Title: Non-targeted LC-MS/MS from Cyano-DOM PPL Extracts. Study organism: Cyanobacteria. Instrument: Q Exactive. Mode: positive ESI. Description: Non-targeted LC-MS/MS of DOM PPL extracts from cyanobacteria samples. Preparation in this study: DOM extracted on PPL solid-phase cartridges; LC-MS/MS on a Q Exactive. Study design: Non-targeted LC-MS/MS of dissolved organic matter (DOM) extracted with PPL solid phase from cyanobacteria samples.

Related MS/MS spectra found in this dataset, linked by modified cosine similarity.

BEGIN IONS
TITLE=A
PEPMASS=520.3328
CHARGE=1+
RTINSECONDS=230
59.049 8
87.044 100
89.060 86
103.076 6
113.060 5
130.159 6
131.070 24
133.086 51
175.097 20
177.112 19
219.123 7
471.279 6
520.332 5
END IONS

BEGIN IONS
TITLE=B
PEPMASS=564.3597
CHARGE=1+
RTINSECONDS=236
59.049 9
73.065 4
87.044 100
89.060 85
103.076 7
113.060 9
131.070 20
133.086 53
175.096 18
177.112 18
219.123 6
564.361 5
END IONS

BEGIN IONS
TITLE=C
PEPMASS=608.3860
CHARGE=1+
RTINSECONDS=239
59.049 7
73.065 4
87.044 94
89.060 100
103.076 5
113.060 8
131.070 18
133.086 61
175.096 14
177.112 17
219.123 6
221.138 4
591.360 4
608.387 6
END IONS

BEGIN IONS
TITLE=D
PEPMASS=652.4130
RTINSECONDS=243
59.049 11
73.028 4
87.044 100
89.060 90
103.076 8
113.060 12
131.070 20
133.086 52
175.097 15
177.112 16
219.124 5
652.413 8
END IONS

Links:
C = B +C2H4O (44.026)
C = A +C4H8O2 (88.053)
D = C +C2H4O (44.027)

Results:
C: Formula C26H54O14, ion [M+NH4]+. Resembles HO-PEG13-OH (C(O)COCCOCCOCCOCCOCCOCCOCCOCCOCCOCCOCCOCCO) but not peak for peak; possibly an isomer.
B: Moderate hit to dodecaethylene glycol, OCCOCCOCCOCCOCCOCCOCCOCCOCCOCCOCCOCCO; C24H50O13 as [M+NH4]+. The formula is firmer than the structure.
A: Composition C22H50NO12+; not identified further. Likely class: Organooxygen compounds.
D: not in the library; C28H58O15 as [M+NH4]+, related to C by +C2H4O.
